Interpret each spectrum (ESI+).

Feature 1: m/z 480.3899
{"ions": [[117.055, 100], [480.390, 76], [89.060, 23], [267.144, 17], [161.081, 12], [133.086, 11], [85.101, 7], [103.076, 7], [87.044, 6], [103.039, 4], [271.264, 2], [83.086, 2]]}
C25H54NO7+; most likely C25H50O7 as [M+NH4]+. No structure assigned. Class: Carboxylic acids and derivatives. (p = 0.98). RT = 11.3 min.
Peak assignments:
85.101 C6H13+
87.044 C4H7O2+
103.076 C5H11O2+
117.055 C5H9O3+
161.081 C7H13O4+
267.144 C11H23O7+
480.390 precursor
Chance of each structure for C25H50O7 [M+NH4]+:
CCCCCCCCCCCCCCOCCOCCOCCOCCOCC(=O)OC (in silico) 0.22
not listed 0.78

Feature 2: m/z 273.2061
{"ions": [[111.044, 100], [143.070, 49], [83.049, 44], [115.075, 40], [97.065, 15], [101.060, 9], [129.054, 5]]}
C15H29O4+; most likely C15H28O4 as [M+H]+. No structure assigned. Class: Fatty Acyls. (p = 0.94). RT = 10.7 min.
Peak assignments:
83.049 C5H7O+
97.065 C6H9O+
101.060 C5H9O2+
111.044 C6H7O2+
115.075 C6H11O2+
129.054 C6H9O3+
143.070 C7H11O3+

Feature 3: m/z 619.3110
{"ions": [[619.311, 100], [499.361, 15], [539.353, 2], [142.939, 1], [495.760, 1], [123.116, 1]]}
Unknown. RT = 11.9 min

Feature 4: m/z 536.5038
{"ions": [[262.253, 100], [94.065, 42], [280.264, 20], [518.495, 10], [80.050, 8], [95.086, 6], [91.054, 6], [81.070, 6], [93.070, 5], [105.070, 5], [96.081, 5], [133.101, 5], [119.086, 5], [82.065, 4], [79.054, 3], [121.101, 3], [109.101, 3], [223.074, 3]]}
C34H66NO3+; most likely C34H65NO3 as [M+H]+. No structure assigned. (p = 0.99). RT = 11.9 min.
Peak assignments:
80.050 C5H6N+
81.070 C6H9+
82.065 C5H8N+
91.054 C7H7+
93.070 C7H9+
94.065 C6H8N+
95.086 C7H11+
96.081 C6H10N+
105.070 C8H9+
119.086 C9H11+
133.101 C10H13+
262.253 C18H32N+
280.264 C18H34NO+
518.495 C34H64NO2+

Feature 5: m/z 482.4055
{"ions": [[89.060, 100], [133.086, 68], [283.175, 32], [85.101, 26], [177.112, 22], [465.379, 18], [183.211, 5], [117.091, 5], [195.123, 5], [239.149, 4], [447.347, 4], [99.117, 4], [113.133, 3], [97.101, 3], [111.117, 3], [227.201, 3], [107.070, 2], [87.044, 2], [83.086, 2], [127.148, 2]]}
C25H56NO7+; most likely C25H52O7 as [M+NH4]+. No structure assigned. Class: Organooxygen compounds. (p = 0.99). RT = 11.0 min.
Peak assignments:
85.101 C6H13+
117.091 C6H13O2+
183.211 C13H27+
195.123 C8H19O5+
239.149 C10H23O6+
283.175 C12H27O7+
465.379 C25H53O7+
Chance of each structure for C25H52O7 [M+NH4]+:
CCCCCCCCCCCCCOCCOCCOCCOCCOCCOCCO 0.30
CC(C)CCCCCCCCCCOCCOCCOCCOCCOCCOCCO 0.09
not listed 0.61

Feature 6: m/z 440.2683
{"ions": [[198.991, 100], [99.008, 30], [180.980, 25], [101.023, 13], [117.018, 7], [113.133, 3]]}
C20H38O7S, [M+NH4]+: Docusate or an isomer (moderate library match). CCCCC(CC)COC(=O)CC(C(=O)OCC(CC)CCCC)S(=O)(=O)O. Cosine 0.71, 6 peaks. RT = 11.5 min.
Peak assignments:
99.008 C4H3O3+
101.023 C4H5O3+
117.018 C4H5O4+
180.980 C4H5O6S+
198.991 C4H7O7S+

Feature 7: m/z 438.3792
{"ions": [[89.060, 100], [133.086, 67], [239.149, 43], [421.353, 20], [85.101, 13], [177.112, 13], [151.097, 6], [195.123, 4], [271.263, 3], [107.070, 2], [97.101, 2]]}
C23H52NO6+; most likely C23H48O6 as [M+NH4]+. No structure assigned. Class: Organooxygen compounds. (p = 0.99). RT = 11.1 min.
Peak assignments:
85.101 C6H13+
151.097 C6H15O4+
195.123 C8H19O5+
239.149 C10H23O6+
421.353 C23H49O6+
Chance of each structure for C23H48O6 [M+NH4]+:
2-[2-[2-[2-(2-tridecoxyethoxy)ethoxy]ethoxy]ethoxy]ethanol, CCCCCCCCCCCCCOCCOCCOCCOCCOCCO 0.30
not listed 0.70

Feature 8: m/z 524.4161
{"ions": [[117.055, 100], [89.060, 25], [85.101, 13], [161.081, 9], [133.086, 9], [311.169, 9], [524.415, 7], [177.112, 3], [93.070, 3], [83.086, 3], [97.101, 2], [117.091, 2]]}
C27H58NO8+; most likely C27H54O8 as [M+NH4]+. No structure assigned. Class: Carboxylic acids and derivatives. (p = 0.98). RT = 11.5 min.
Peak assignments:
85.101 C6H13+
117.055 C5H9O3+
161.081 C7H13O4+
311.169 C13H27O8+
524.415 precursor
Chance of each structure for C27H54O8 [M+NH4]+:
CCCCCCCCCCCCCCOCCOCCOCCOCCOCCOCC(=O)OC (in silico) 0.21
not listed 0.79

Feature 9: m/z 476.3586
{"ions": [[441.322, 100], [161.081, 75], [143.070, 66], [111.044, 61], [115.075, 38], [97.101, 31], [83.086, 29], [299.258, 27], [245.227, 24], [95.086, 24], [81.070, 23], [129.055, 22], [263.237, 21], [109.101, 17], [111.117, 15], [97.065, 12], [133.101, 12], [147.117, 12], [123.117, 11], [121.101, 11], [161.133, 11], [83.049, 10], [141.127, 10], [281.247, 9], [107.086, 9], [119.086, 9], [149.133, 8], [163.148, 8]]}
C25H50NO7+; most likely C25H46O7 as [M+NH4]+. No structure assigned. (p = 1.00). RT = 10.6 min.
Peak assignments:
81.070 C6H9+
83.049 C5H7O+
83.086 C6H11+
95.086 C7H11+
97.065 C6H9O+
97.101 C7H13+
107.086 C8H11+
109.101 C8H13+
111.044 C6H7O2+
111.117 C8H15+
115.075 C6H11O2+
119.086 C9H11+
121.101 C9H13+
123.117 C9H15+
129.055 C6H9O3+
133.101 C10H13+
141.127 C9H17O+
143.070 C7H11O3+
147.117 C11H15+
149.133 C11H17+
161.081 C7H13O4+
161.133 C12H17+
163.148 C12H19+
245.227 C18H29+
281.247 C18H33O2+
299.258 C18H35O3+
441.322 C25H45O6+

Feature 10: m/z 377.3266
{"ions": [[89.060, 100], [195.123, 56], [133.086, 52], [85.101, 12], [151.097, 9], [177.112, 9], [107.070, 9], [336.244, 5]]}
C21H45O5+; most likely C21H44O5 as [M+H]+. No structure assigned. Class: Organooxygen compounds. (p = 0.98). RT = 11.1 min.
Peak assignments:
85.101 C6H13+
107.070 C4H11O3+
151.097 C6H15O4+
195.123 C8H19O5+
Chance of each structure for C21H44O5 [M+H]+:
2-[2-[2-(2-tridecoxyethoxy)ethoxy]ethoxy]ethanol, CCCCCCCCCCCCCOCCOCCOCCOCCO 0.43
2-[2-[2-[2-(11-methyldodecoxy)ethoxy]ethoxy]ethoxy]ethanol, CC(C)CCCCCCCCCCOCCOCCOCCOCCO 0.05
not listed 0.52

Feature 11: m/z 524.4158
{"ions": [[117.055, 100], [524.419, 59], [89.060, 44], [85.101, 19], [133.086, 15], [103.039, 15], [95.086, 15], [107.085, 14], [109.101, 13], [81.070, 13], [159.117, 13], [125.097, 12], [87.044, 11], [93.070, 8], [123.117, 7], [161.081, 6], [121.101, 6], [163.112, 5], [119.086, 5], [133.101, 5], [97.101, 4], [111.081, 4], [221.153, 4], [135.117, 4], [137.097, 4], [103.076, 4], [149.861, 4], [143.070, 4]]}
C27H58NO8+; most likely C27H54O8 as [M+NH4]+. No structure assigned. Class: Carboxylic acids and derivatives. (p = 0.91). RT = 11.3 min.
Peak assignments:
81.070 C6H9+
85.101 C6H13+
87.044 C4H7O2+
93.070 C7H9+
95.086 C7H11+
97.101 C7H13+
103.039 C4H7O3+
107.085 C8H11+
109.101 C8H13+
111.081 C7H11O+
117.055 C5H9O3+
119.086 C9H11+
121.101 C9H13+
123.117 C9H15+
125.097 C8H13O+
133.101 C10H13+
159.117 C12H15+
161.081 C7H13O4+
163.112 C11H15O+
221.153 C14H21O2+
524.419 precursor
Chance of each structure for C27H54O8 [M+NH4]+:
CCCCCCCCCCCCCCOCCOCCOCCOCCOCCOCC(=O)OC (in silico) 0.21
not listed 0.79

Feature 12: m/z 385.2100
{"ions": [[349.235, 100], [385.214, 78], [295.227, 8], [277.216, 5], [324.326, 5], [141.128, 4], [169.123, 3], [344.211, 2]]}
No annotation. RT = 10.7 min

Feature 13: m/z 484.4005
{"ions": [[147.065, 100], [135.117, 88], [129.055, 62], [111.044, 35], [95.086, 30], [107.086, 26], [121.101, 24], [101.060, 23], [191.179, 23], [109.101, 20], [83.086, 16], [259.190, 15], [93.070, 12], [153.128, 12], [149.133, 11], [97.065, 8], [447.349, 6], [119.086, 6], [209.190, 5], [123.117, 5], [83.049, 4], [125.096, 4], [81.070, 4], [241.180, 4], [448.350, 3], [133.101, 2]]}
The ion is C28H54NO5+. (p = 0.96). RT = 11.7 min.
Peak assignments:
83.049 C5H7O+
83.086 C6H11+
93.070 C7H9+
95.086 C7H11+
97.065 C6H9O+
101.060 C5H9O2+
107.086 C8H11+
109.101 C8H13+
111.044 C6H7O2+
119.086 C9H11+
121.101 C9H13+
123.117 C9H15+
129.055 C6H9O3+
135.117 C10H15+
147.065 C6H11O4+
149.133 C11H17+
153.128 C10H17O+
191.179 C14H23+
209.190 C14H25O+
259.190 C14H27O4+

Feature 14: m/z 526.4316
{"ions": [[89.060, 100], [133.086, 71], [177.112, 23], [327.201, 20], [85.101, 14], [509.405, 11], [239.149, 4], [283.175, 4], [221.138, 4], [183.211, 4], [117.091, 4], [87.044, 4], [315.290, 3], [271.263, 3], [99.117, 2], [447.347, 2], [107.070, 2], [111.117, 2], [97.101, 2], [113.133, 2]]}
C27H60NO8+; most likely C27H56O8 as [M+NH4]+. No structure assigned. Class: Organooxygen compounds. (p = 0.97). RT = 11.1 min.
Peak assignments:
85.101 C6H13+
239.149 C10H23O6+
327.201 C14H31O8+
509.405 C27H57O8+
Chance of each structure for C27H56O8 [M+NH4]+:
CCCCCCCCCCCCCOCCOCCOCCOCCOCCOCCOCCO 0.19
CCCCCCCCCCCC(C)OCCOCCOCCOCCOCCOCCOCCO (in silico) 0.10
not listed 0.71

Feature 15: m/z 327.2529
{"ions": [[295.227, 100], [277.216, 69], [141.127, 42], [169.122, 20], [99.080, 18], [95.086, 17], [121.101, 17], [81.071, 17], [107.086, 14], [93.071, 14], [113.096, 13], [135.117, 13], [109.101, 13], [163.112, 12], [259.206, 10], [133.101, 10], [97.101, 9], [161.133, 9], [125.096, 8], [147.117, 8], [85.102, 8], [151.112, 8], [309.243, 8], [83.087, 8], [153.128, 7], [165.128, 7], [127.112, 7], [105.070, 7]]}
C19H35O4+; most likely C19H34O4 as [M+H]+. No structure assigned. Class: Fatty Acyls. (p = 0.96). RT = 10.5 min.
Peak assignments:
95.086 C7H11+
97.101 C7H13+
99.080 C6H11O+
105.070 C8H9+
107.086 C8H11+
109.101 C8H13+
113.096 C7H13O+
121.101 C9H13+
125.096 C8H13O+
127.112 C8H15O+
133.101 C10H13+
135.117 C10H15+
141.127 C9H17O+
147.117 C11H15+
151.112 C10H15O+
153.128 C10H17O+
161.133 C12H17+
163.112 C11H15O+
165.128 C11H17O+
169.122 C10H17O2+
259.206 C18H27O+
277.216 C18H29O2+
295.227 C18H31O3+
309.243 C19H33O3+
Chance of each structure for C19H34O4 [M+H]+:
methyl 9,12-dioxooctadecanoate, CCCCCCC(=O)CCC(=O)CCCCCCCC(=O)OC 0.22
methyl 8,11-dioxooctadecanoate, CCCCCCCC(=O)CCC(=O)CCCCCCC(=O)OC 0.03
not listed 0.75

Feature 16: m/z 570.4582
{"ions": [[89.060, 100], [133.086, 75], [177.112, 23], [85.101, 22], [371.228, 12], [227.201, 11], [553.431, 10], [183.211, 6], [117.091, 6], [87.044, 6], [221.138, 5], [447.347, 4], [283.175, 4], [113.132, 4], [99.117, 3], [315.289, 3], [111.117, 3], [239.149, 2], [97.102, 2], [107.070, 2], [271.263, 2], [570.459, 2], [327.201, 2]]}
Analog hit: Polidocanol | CCCCCCCCCCCCOCCOCCOCCOCCOCCOCCOCCOCCOCCO | [M+NH4]+ | delta -30.0106 | -CH2O. That gives C29H60O9 ([M+NH4]+). Treat the relationship as a lead only. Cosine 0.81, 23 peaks. RT = 11.0 min.
Peak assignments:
85.101 C6H13+
87.044 C4H7O2+
89.060 C4H9O2+
97.102 C7H13+
99.117 C7H15+
107.070 C4H11O3+
111.117 C8H15+
113.132 C8H17+
117.091 C6H13O2+
133.086 C6H13O3+
177.112 C8H17O4+
183.211 C13H27+
221.138 C10H21O5+
239.149 C10H23O6+
271.263 C17H35O2+
283.175 C12H27O7+
327.201 C14H31O8+
371.228 C16H35O9+
553.431 C29H61O9+
570.459 precursor

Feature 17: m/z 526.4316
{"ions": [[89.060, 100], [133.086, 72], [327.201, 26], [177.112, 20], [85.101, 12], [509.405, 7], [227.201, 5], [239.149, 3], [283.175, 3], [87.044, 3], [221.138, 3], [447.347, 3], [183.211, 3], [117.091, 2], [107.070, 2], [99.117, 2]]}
C27H60NO8+; most likely C27H56O8 as [M+NH4]+. No structure assigned. (p = 0.98). RT = 11.0 min.
Peak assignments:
85.101 C6H13+
227.201 C14H27O2+
327.201 C14H31O8+
509.405 C27H57O8+
Chance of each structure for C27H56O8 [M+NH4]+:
CCCCCCCCCCCCCOCCOCCOCCOCCOCCOCCOCCO 0.19
CCCCCCCCCCCC(C)OCCOCCOCCOCCOCCOCCOCCO (in silico) 0.10
not listed 0.71

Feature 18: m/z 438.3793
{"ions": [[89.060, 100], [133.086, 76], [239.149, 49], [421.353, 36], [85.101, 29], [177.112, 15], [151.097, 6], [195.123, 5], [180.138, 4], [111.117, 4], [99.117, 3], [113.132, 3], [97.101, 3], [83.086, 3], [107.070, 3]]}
C23H52NO6+; most likely C23H48O6 as [M+NH4]+. No structure assigned. Class: Organooxygen compounds. (p = 0.99). RT = 10.9 min.
Peak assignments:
85.101 C6H13+
151.097 C6H15O4+
180.138 C11H18NO+
195.123 C8H19O5+
239.149 C10H23O6+
421.353 C23H49O6+
Chance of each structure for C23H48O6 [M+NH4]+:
2-[2-[2-[2-(2-tridecoxyethoxy)ethoxy]ethoxy]ethoxy]ethanol, CCCCCCCCCCCCCOCCOCCOCCOCCOCCO 0.30
not listed 0.70

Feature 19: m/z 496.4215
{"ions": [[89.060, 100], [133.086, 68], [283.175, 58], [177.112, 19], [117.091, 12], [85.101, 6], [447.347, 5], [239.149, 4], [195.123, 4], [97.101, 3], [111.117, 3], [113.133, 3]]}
C26H58NO7+; most likely C26H54O7 as [M+NH4]+. No structure assigned. (p = 0.90). RT = 11.2 min.
Peak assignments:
85.101 C6H13+
117.091 C6H13O2+
195.123 C8H19O5+
239.149 C10H23O6+
283.175 C12H27O7+
Chance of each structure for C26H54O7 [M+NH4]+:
3,6,9,12,15,18-Hexaoxadotriacontan-1-ol, CCCCCCCCCCCCCCOCCOCCOCCOCCOCCOCCO 0.30
CCCCCCCCCCCCC(C)OCCOCCOCCOCCOCCOCCO (in silico) 0.07
not listed 0.63

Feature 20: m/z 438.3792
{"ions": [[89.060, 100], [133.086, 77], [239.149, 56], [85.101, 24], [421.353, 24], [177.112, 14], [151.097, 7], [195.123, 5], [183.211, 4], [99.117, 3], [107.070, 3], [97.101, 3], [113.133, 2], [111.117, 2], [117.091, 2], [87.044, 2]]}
C23H52NO6+; most likely C23H48O6 as [M+NH4]+. No structure assigned. Class: Organooxygen compounds. (p = 0.99). RT = 11.0 min.
Peak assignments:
85.101 C6H13+
151.097 C6H15O4+
195.123 C8H19O5+
239.149 C10H23O6+
421.353 C23H49O6+
Chance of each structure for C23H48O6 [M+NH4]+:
2-[2-[2-[2-(2-tridecoxyethoxy)ethoxy]ethoxy]ethoxy]ethanol, CCCCCCCCCCCCCOCCOCCOCCOCCOCCO 0.30
not listed 0.70

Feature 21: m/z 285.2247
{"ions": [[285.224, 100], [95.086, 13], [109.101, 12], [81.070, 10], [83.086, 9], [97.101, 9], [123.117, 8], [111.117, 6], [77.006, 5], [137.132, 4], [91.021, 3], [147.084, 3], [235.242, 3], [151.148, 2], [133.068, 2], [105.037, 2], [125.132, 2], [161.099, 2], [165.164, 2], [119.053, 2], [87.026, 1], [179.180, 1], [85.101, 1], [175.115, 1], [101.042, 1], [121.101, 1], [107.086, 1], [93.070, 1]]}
C17H33OS+; most likely C17H32OS as [M+H]+. No structure assigned. (p = 0.91). RT = 10.8 min.
Peak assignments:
77.006 C2H5OS+
81.070 C6H9+
83.086 C6H11+
85.101 C6H13+
87.026 C4H7S+
91.021 C3H7OS+
93.070 C7H9+
95.086 C7H11+
97.101 C7H13+
101.042 C5H9S+
105.037 C4H9OS+
107.086 C8H11+
109.101 C8H13+
111.117 C8H15+
119.053 C5H11OS+
121.101 C9H13+
123.117 C9H15+
125.132 C9H17+
133.068 C6H13OS+
137.132 C10H17+
147.084 C7H15OS+
151.148 C11H19+
161.099 C8H17OS+
165.164 C12H21+
175.115 C9H19OS+
179.180 C13H23+
235.242 C17H31+
285.224 precursor

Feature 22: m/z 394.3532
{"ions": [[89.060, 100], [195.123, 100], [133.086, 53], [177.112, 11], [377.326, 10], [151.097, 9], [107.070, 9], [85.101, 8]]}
C21H48NO5+; most likely C21H44O5 as [M+NH4]+. No structure assigned. Class: Organooxygen compounds. (p = 0.98). RT = 11.1 min.
Peak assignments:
85.101 C6H13+
107.070 C4H11O3+
151.097 C6H15O4+
195.123 C8H19O5+
377.326 C21H45O5+
Chance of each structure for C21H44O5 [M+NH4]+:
2-[2-[2-(2-tridecoxyethoxy)ethoxy]ethoxy]ethanol, CCCCCCCCCCCCCOCCOCCOCCOCCO 0.13
2-[2-[2-(2-tridecan-7-yloxyethoxy)ethoxy]ethoxy]ethanol, CCCCCCC(CCCCCC)OCCOCCOCCOCCO 0.06
CCCCCCCCCCCC(C)OCCOCCOCCOCCO (in silico) 0.04
not listed 0.77

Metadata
Source given for the study: environmental samples
Mass spectrometer: Q Exactive
Extract: solid-phase extraction (PPL)
Setting: coral reef, Moorea
Material: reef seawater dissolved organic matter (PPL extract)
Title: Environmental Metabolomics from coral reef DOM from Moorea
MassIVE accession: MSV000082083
